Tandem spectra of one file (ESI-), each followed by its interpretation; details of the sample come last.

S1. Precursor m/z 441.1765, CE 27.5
{59.0138, 999} <C2H3O2->,
{441.1764, 676} <precursor>,
{89.0244, 599} <C3H5O3->,
{71.0138, 556} <C3H3O2->,
{101.0245, 384} <C4H5O3->,
{119.0350, 272} <C4H7O4->,
{330.1312, 246},
{113.0246, 236} <C5H5O3->,
{139.0765, 167} <C8H11O2->,
{331.1387, 144},
{289.0719, 140},
{133.0660, 137} <C9H9O->,
{109.0294, 120} <C6H5O2->,
{85.0295, 108} <C4H5O2->,
{125.0243, 96} <C6H5O3->,
{161.0459, 84} <C6H9O5->,
{169.0142, 74} <C7H5O5->,
{179.0557, 59} <C6H11O6->,
{217.1229, 54} <C14H17O2->,
{137.0244, 46} <C7H5O3->,
{143.0350, 45} <C6H7O4->,
{205.1238, 41} <C13H17O2->
-> Ion C21H29O10-, likely [M-H]- of C21H30O10; structure open. Likely class: Prenol lipids.
Chance of each structure for C21H30O10 [M-H]-: CC(C=CC1(O)C(C)=CC(=O)CC1(C)COC1OC(CO)C(O)C(O)C1O)=CC(=O)O, p=46% | CC(C=CC1(O)C(COC2OC(CO)C(O)C(O)C2O)=CC(=O)CC1(C)C)=CC(=O)O, p=11% | not listed, p=43%

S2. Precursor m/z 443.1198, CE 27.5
{443.1187, 999} <precursor>,
{169.0144, 338} <C7H5O5->,
{125.0246, 233} <C6H5O3->,
{123.0089, 134},
{151.0037, 107},
{71.0138, 82} <C3H3O2->,
{59.0138, 77} <C2H3O2->,
{281.1038, 69},
{177.0922, 55},
{139.0041, 52},
{107.0139, 48},
{101.0245, 45} <C4H5O3->,
{313.0571, 39} <C13H13O9- (loss of C6H10O3)>,
{85.0294, 37} <C4H5O2->,
{113.0248, 36} <C5H5O3->,
{271.0455, 32},
{291.1088, 30},
{168.0065, 29},
{145.0299, 28},
{140.0118, 25},
{111.0453, 23},
{95.0138, 22} <C5H3O2->
-> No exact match. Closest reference: Eucalmaidin B, CC(C)(O)C1CC=C(C(=O)OCC2OC(Oc3c(O)cc(C(=O)O)cc3O)C(O)C(O)C2O)CC1 ([M-H]- 497.1664), shifted by -54.0470 (-C4H6). Likely C19H24O12, observed as [M-H]-. The link is tentative. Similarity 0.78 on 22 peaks.

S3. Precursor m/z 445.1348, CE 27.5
{59.0138, 999} <C2H3O2->,
{89.0244, 276} <C3H5O3->,
{71.0138, 169} <C3H3O2->,
{179.0562, 124} <C6H11O6->,
{119.0350, 102} <C4H7O4->,
{137.0245, 99} <C7H5O3->,
{101.0244, 91} <C4H5O3->,
{445.1317, 91} <precursor>,
{113.0246, 82} <C5H5O3->,
{93.0344, 55} <C6H5O->,
{169.0143, 41} <C7H5O5->,
{125.0245, 33},
{61.9883, 32},
{161.0457, 28},
{293.1243, 28},
{85.0297, 26},
{143.0356, 25},
{131.0714, 24},
{211.0253, 19},
{123.0454, 17},
{195.0490, 17},
{83.0504, 16}
-> Ion C19H25O12-, likely [M-H]- of C19H26O12; structure open.

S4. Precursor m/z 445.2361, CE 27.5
{277.2173, 999} <C18H29O2- (loss of C4H9O5P)>,
{78.9591, 177} <O3P->,
{445.2361, 159} <precursor>,
{167.0117, 139} <C4H8O5P->,
{110.9855, 116} <CH4O4P->,
{278.2207, 116},
{185.0217, 33},
{59.0139, 28},
{361.1527, 23},
{429.2136, 13}
-> Ion C22H38O7P-, likely [M-H]- of C22H39O7P; structure open. Likely class: Glycerophospholipids.
Chance of each structure for C22H39O7P [M-H]-: CCC=CCC=CCC=CCCCCCCCC(=O)OCC(O)COP(=O)(O)OC (in silico), p=13% | CCC=CCC=CCC=CCCCCCCCC(=O)OC(CO)COP(=O)(O)OC (in silico), p=4% | not listed, p=83%

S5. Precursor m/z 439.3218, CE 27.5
{439.3216, 999} <precursor>,
{410.2823, 693} <C27H38O3-•>,
{411.2848, 114},
{409.2743, 103} <C27H37O3- (loss of C2H6)>,
{381.2816, 76} <C26H37O2- (loss of C3H6O)>,
{203.0713, 54} <C12H11O3->,
{174.0323, 42},
{146.0373, 39},
{149.0606, 36} <C9H9O2->,
{161.0609, 35} <C10H9O2->,
{189.0557, 35} <C11H9O3->,
{175.0765, 30} <C11H11O2->,
{327.2338, 24},
{136.0535, 21},
{162.0680, 20},
{395.2952, 15},
{382.2863, 14},
{160.0525, 12},
{190.0627, 11},
{143.0500, 10},
{175.0398, 10},
{188.0475, 10}
-> Ion C29H43O3-, likely [M-H]- of C29H44O3; structure open.

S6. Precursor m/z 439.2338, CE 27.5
{59.0138, 999} <C2H3O2->,
{181.0503, 58} <C9H9O4->,
{71.0138, 56} <C3H3O2->,
{89.0245, 53} <C3H5O3->,
{101.0246, 41} <C4H5O3->,
{137.0612, 41} <C8H9O2->,
{113.0249, 33},
{85.0297, 26},
{119.0352, 21},
{60.0172, 15},
{83.0137, 15},
{73.0296, 12}
-> Ion C23H35O8-, likely [M-H]- of C23H36O8; structure open. Likely class: Prenol lipids.

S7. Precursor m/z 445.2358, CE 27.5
{277.2170, 999} <C18H29O2- (loss of C4H9O5P)>,
{278.2205, 105},
{78.9590, 71} <O3P->,
{445.2363, 54} <precursor>,
{110.9852, 51} <CH4O4P->,
{185.0218, 42} <C4H10O6P->,
{167.0114, 28},
{59.0138, 20},
{125.0244, 15}
-> Ion C22H38O7P-, likely [M-H]- of C22H39O7P; structure open. Likely class: Glycerophospholipids.
Chance of each structure for C22H39O7P [M-H]-: CCC=CCC=CCC=CCCCCCCCC(=O)OCC(O)COP(=O)(O)OC (in silico), p=13% | CCC=CCC=CCC=CCCCCCCCC(=O)OC(CO)COP(=O)(O)OC (in silico), p=4% | not listed, p=83%

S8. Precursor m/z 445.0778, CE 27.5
{445.0773, 999} <precursor>,
{401.0876, 280} <C20H17O9- (loss of CO2)>,
{413.0514, 251} <C20H13O10- (loss of CH4O)>,
{369.0613, 237} <C19H13O8- (loss of C2H4O3)>,
{59.0138, 157} <C2H3O2->,
{149.9959, 157},
{151.0037, 110},
{325.0333, 106},
{71.0139, 97} <C3H3O2->,
{242.0221, 94},
{269.0077, 91},
{168.0064, 84} <C7H4O5-•>,
{125.0245, 83} <C6H5O3->,
{297.0386, 78},
{101.0244, 77} <C4H5O3->,
{89.0244, 70} <C3H5O3->,
{297.0024, 62},
{169.0142, 59} <C7H5O5->,
{341.0670, 59} <C18H13O7- (loss of C3H4O4)>,
{255.0296, 55},
{95.0140, 50} <C5H3O2->,
{299.0181, 49}
-> Ion C21H17O11-, likely [M-H]- of C21H18O11; structure open.

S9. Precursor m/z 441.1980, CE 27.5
{381.1768, 999} <C16H29O10- (loss of C2H4O2)>,
{235.1187, 984} <C10H19O6->,
{59.0138, 755} <C2H3O2->,
{101.0245, 449} <C4H5O3->,
{71.0139, 380} <C3H3O2->,
{61.9883, 225},
{85.0295, 215} <C4H5O2->,
{73.0296, 201} <C3H5O2->,
{113.0245, 163} <C5H5O3->,
{83.0140, 141} <C4H3O2->,
{161.0456, 141} <C6H9O5->,
{125.0244, 137} <C6H5O3->,
{169.0139, 127} <C7H5O5->,
{163.0403, 91} <C9H7O3->,
{382.1809, 91},
{119.0503, 89} <C8H7O->,
{99.0090, 86} <C4H3O3->,
{123.0089, 81},
{89.0247, 80} <C3H5O3->,
{236.1221, 52},
{115.0401, 47} <C5H7O3->,
{95.0141, 45} <C5H3O2->
-> The ion is C18H33O12-.

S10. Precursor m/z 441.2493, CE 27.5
{59.0138, 999} <C2H3O2->,
{71.0138, 49} <C3H3O2->,
{101.0247, 29},
{89.0246, 21},
{60.0172, 20},
{113.0247, 17},
{73.0295, 16},
{399.2392, 14},
{85.0297, 13},
{83.0140, 12}
-> Ion C23H37O8-, likely [M-H]- of C23H38O8; structure open.

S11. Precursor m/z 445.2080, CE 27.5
{59.0138, 999} <C2H3O2->,
{89.0245, 294} <C3H5O3->,
{71.0138, 185} <C3H3O2->,
{179.0561, 151} <C6H11O6->,
{119.0351, 99} <C4H7O4->,
{101.0245, 96} <C4H5O3->,
{113.0244, 89} <C5H5O3->,
{161.0459, 47} <C6H9O5->,
{85.0294, 34},
{173.0277, 25},
{83.0504, 21},
{73.0298, 20},
{143.0355, 19},
{445.2117, 16} <precursor>,
{60.0173, 13},
{169.0148, 12},
{271.0480, 12},
{131.0348, 11},
{141.0019, 11},
{58.0057, 10},
{95.0140, 10},
{125.0246, 10}
-> Ion C21H33O10-, likely [M-H]- of C21H34O10; structure open. Likely class: Prenol lipids.
Chance of each structure: CC(C=CC1(O)C(C)(C)CC(OC2OC(CO)C(O)C(O)C2O)CC1(C)O)=CC(=O)O as [M-H]-, p=5% | CC(=O)C=CC=C1C(C)(C)CC(OC2OC(CO)C(O)C(O)C2O)CC1(C)O as [M+HCOO]-, p=4% | CC(=CCC(COC1OC(CO)C(O)C(O)C1O)C(C)C(=O)O)CC1CC(C)C(=O)O1 as [M-H]-, p=3% | not listed, p=88%

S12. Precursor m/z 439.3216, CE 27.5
{439.3215, 999} <precursor>,
{410.2822, 440} <C27H38O3-•>,
{147.0453, 143} <C9H7O2->,
{175.0400, 140} <C10H7O3->,
{159.0453, 130} <C10H7O2->,
{203.0715, 88} <C12H11O3->,
{409.2744, 84} <C27H37O3- (loss of C2H6)>,
{175.0761, 71} <C11H11O2->,
{146.0374, 69} <C9H6O2-•>,
{411.2836, 61},
{367.2633, 51},
{188.0474, 37},
{161.0604, 34} <C10H9O2->,
{189.0554, 32} <C11H9O3->,
{174.0320, 29},
{381.2800, 27} <C26H37O2- (loss of C3H6O)>,
{136.0529, 25},
{173.0604, 21} <C11H9O2->,
{135.0453, 16},
{189.0918, 16},
{162.0688, 15},
{149.0602, 14}
-> Ion C29H43O3-, likely [M-H]- of C29H44O3; structure open.

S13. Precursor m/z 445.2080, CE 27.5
{59.0138, 999} <C2H3O2->,
{89.0245, 157} <C3H5O3->,
{71.0138, 134} <C3H3O2->,
{119.0351, 75} <C4H7O4->,
{101.0244, 72} <C4H5O3->,
{205.1236, 56} <C13H17O2->,
{113.0245, 51} <C5H5O3->,
{61.9883, 35},
{85.0296, 27},
{125.0244, 17},
{169.0143, 17},
{179.0563, 16},
{73.0295, 15},
{161.0459, 15},
{60.0172, 13},
{123.0089, 13},
{143.0353, 11},
{151.0041, 11},
{57.0344, 10},
{58.0059, 10},
{95.0138, 10},
{131.0356, 10}
-> Ion C21H33O10-, likely [M-H]- of C21H34O10; structure open. Likely class: Prenol lipids.
Chance of each structure: CC(C=CC1(O)C(C)(C)CC(OC2OC(CO)C(O)C(O)C2O)CC1(C)O)=CC(=O)O as [M-H]-, p=5% | CC(=O)C=CC=C1C(C)(C)CC(OC2OC(CO)C(O)C(O)C2O)CC1(C)O as [M+HCOO]-, p=4% | CC(=CCC(COC1OC(CO)C(O)C(O)C1O)C(C)C(=O)O)CC1CC(C)C(=O)O1 as [M-H]-, p=3% | not listed, p=88%

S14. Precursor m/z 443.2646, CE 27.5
{59.0138, 999} <C2H3O2->,
{309.2073, 125} <C18H29O4- (loss of C5H10O4)>,
{197.1180, 78} <C11H17O3->,
{91.0400, 37},
{291.1957, 32},
{207.1024, 31},
{109.0659, 20},
{60.0175, 14},
{310.2080, 13},
{61.9881, 11},
{96.9598, 11},
{273.0040, 11}
-> The ion is C23H39O8-.

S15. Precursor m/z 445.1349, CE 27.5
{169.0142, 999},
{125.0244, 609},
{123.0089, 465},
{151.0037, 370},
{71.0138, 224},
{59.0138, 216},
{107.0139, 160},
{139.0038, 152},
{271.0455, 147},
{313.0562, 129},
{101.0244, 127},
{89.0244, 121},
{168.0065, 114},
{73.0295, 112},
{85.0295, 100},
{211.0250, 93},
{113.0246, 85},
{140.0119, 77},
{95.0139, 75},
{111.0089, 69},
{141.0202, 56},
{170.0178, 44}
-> Unassigned.

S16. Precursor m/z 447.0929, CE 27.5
{255.0298, 999},
{447.0930, 991} <precursor>,
{227.0349, 806} <C13H7O4->,
{284.0325, 686} <C15H8O6-•>,
{285.0395, 320},
{256.0347, 156},
{228.0387, 48},
{286.0439, 29},
{151.0036, 26},
{257.0431, 23},
{229.0505, 21} <C13H9O4->,
{183.0453, 18} <C12H7O2->,
{107.0138, 17},
{211.0401, 16} <C13H7O3->,
{163.0040, 12}
-> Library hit: Kaempferol-3-O-glucoside; C21H20O11; [M-H]-; O=c1c(OC2OC(CO)C(O)C(O)C2O)c(-c2ccc(O)cc2)oc2cc(O)cc(O)c12. Regioisomers cannot be ruled out by MS2. Compound class: Phenylpropanoids and polyketides > Flavonoids. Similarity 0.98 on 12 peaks.

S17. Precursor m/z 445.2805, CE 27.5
{59.0138, 999} <C2H3O2->,
{311.2226, 128} <C18H31O4- (loss of C5H10O4)>,
{209.1178, 48} <C12H17O3->,
{91.0401, 27},
{211.1337, 23},
{152.9955, 21},
{71.0138, 17},
{70.9800, 16},
{293.2123, 11},
{78.9592, 10}
-> Ion formula probably C23H41O8-.

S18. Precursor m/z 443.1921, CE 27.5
{59.0138, 999} <C2H3O2->,
{89.0245, 935} <C3H5O3->,
{71.0138, 691} <C3H3O2->,
{101.0245, 429} <C4H5O3->,
{443.1915, 381} <precursor>,
{149.0456, 315} <C5H9O5->,
{119.0351, 224} <C4H7O4->,
{113.0246, 196} <C5H5O3->,
{99.0089, 192} <C4H3O3->,
{73.0295, 173} <C3H5O2->,
{131.0351, 134} <C5H7O4->,
{85.0295, 127} <C4H5O2->,
{179.0560, 88} <C6H11O6->,
{191.0560, 77} <C7H11O6->,
{161.0454, 69} <C6H9O5->,
{311.1496, 65} <C16H23O6- (loss of C5H8O4)>,
{125.0248, 62} <C6H5O3->,
{143.0350, 60} <C6H7O4->,
{72.9930, 45} <C2HO3->,
{95.0138, 40} <C5H3O2->,
{58.0058, 32},
{87.0085, 30}
-> Ion C21H31O10-, likely [M-H]- of C21H32O10; structure open. Likely class: Prenol lipids.
Chance of each structure for C21H32O10 [M-H]-: dihydrophaseic acid 4-O-glucoside, CC(C=CC1(O)C2(C)COC1(C)CC(OC1OC(CO)C(O)C(O)C1O)C2)=CC(=O)O, p=16% | not listed, p=84%

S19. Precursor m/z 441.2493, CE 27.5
{59.0138, 999} <C2H3O2->,
{71.0137, 45} <C3H3O2->,
{101.0246, 28},
{113.0246, 23},
{89.0245, 19},
{73.0296, 16},
{119.0351, 14},
{60.0172, 11},
{85.0295, 11}
-> Ion C23H37O8-, likely [M-H]- of C23H38O8; structure open.

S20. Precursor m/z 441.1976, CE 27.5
{381.1763, 999} <C16H29O10- (loss of C2H4O2)>,
{235.1187, 895} <C10H19O6->,
{59.0138, 703} <C2H3O2->,
{101.0244, 497} <C4H5O3->,
{71.0138, 395} <C3H3O2->,
{169.0141, 290} <C7H5O5->,
{85.0295, 283} <C4H5O2->,
{125.0245, 252} <C6H5O3->,
{61.9883, 221},
{73.0296, 195} <C3H5O2->,
{123.0088, 190},
{113.0245, 187} <C5H5O3->,
{83.0138, 167} <C4H3O2->,
{151.0040, 145},
{161.0455, 137} <C6H9O5->,
{163.0400, 135} <C9H7O3->,
{382.1782, 111},
{119.0502, 104} <C8H7O->,
{139.0033, 79},
{107.0139, 75},
{99.0086, 71} <C4H3O3->,
{95.0136, 58} <C5H3O2->
-> The ion is C18H33O12-.

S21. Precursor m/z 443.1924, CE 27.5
{443.1916, 999} <precursor>,
{59.0138, 436} <C2H3O2->,
{71.0138, 312} <C3H3O2->,
{101.0244, 238} <C4H5O3->,
{89.0244, 195} <C3H5O3->,
{85.0295, 126} <C4H5O2->,
{113.0245, 124} <C5H5O3->,
{119.0351, 106} <C4H7O4->,
{88.9880, 61} <C2HO4->,
{191.0557, 57} <C7H11O6->,
{83.0138, 52} <C4H3O2->,
{73.0296, 49} <C3H5O2->,
{125.0246, 35} <C6H5O3->,
{169.0139, 30} <C7H5O5->,
{61.9884, 29},
{161.0455, 28} <C6H9O5->,
{271.0450, 28},
{95.0137, 27} <C5H3O2->,
{72.9930, 25} <C2HO3->,
{109.0295, 25} <C6H5O2->,
{123.0450, 25} <C7H7O2->,
{119.0499, 24} <C8H7O->
-> Ion C21H31O10-, likely [M-H]- of C21H32O10; structure open. Likely class: Prenol lipids.
Chance of each structure for C21H32O10 [M-H]-: dihydrophaseic acid 4-O-glucoside, CC(C=CC1(O)C2(C)COC1(C)CC(OC1OC(CO)C(O)C(O)C1O)C2)=CC(=O)O, p=16% | not listed, p=84%

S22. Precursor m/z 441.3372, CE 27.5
{441.3370, 999} <precursor>,
{412.2979, 437} <C27H40O3-•>,
{147.0452, 128} <C9H7O2->,
{175.0399, 125} <C10H7O3->,
{159.0451, 110} <C10H7O2->,
{411.2892, 75},
{203.0714, 72} <C12H11O3->,
{413.3001, 71},
{175.0762, 57} <C11H11O2->,
{146.0372, 47} <C9H6O2-•>,
{369.2797, 35} <C25H37O2- (loss of C4H8O)>,
{188.0476, 34},
{383.2950, 32} <C26H39O2- (loss of C3H6O)>,
{161.0608, 30} <C10H9O2->,
{174.0320, 29},
{96.9600, 28},
{189.0554, 28} <C11H9O3->,
{136.0528, 24},
{135.0451, 17},
{162.0684, 15},
{189.0921, 14},
{217.0868, 12}
-> Ion C29H45O3-, likely [M-H]- of C29H46O3; structure open.

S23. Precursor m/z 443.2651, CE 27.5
{59.0138, 999} <C2H3O2->,
{309.2069, 138} <C18H29O4- (loss of C5H10O4)>,
{197.1188, 74} <C11H17O3->,
{291.1970, 47} <C18H27O3- (loss of C5H12O5)>,
{91.0401, 42} <C3H7O3->,
{207.1027, 38},
{111.0817, 25},
{71.0138, 22},
{310.2105, 20},
{263.2011, 14},
{109.0658, 13},
{107.0687, 12},
{150.8249, 12},
{144.8284, 11},
{179.0231, 11},
{53.0200, 10}
-> The ion is C23H39O8-.

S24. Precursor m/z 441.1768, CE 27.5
{59.0138, 999} <C2H3O2->,
{89.0245, 563} <C3H5O3->,
{71.0138, 533} <C3H3O2->,
{163.0401, 418} <C9H7O3->,
{101.0245, 408} <C4H5O3->,
{441.1805, 387} <precursor>,
{119.0502, 332} <C8H7O->,
{119.0351, 260} <C4H7O4->,
{397.1859, 226},
{113.0245, 225} <C5H5O3->,
{109.0295, 208} <C6H5O2->,
{205.1232, 140} <C13H17O2->,
{261.1134, 127} <C15H17O4- (loss of C6H12O6)>,
{85.0295, 117} <C4H5O2->,
{217.1236, 111} <C14H17O2->,
{169.0143, 84} <C7H5O5->,
{125.0245, 67} <C6H5O3->,
{235.1334, 64} <C14H19O3->,
{161.0453, 49} <C6H9O5->,
{58.0057, 47},
{249.1342, 46} <C11H21O6- (loss of C10H8O4)>,
{187.1125, 45} <C13H15O->
-> Ion C21H29O10-, likely [M-H]- of C21H30O10; structure open. Likely class: Prenol lipids.
Chance of each structure for C21H30O10 [M-H]-: CC(C=CC1(O)C(C)=CC(=O)CC1(C)COC1OC(CO)C(O)C(O)C1O)=CC(=O)O, p=45% | CC(C=CC1(O)C(COC2OC(CO)C(O)C(O)C2O)=CC(=O)CC1(C)C)=CC(=O)O, p=11% | not listed, p=44%

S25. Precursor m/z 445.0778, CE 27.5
{246.9883, 999},
{202.9986, 333},
{209.0090, 214} <C9H5O6->,
{59.0138, 156} <C2H3O2->,
{147.0088, 122},
{165.0193, 117} <C8H5O4->,
{401.0880, 104} <C20H17O9- (loss of CO2)>,
{137.0246, 86} <C7H5O3->,
{163.0039, 86},
{175.0036, 65},
{445.0781, 64} <precursor>,
{71.0138, 62} <C3H3O2->,
{202.0269, 60},
{247.9920, 57},
{274.0113, 52},
{91.0190, 49},
{119.0142, 43},
{230.0219, 43},
{206.9939, 42},
{223.1339, 42},
{314.9773, 42},
{89.0243, 33}
-> Ion C21H17O11-, likely [M-H]- of C21H18O11; structure open.

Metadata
Study organism: Toxicodendron succedaneum
Instrument: Q Exactive
Title: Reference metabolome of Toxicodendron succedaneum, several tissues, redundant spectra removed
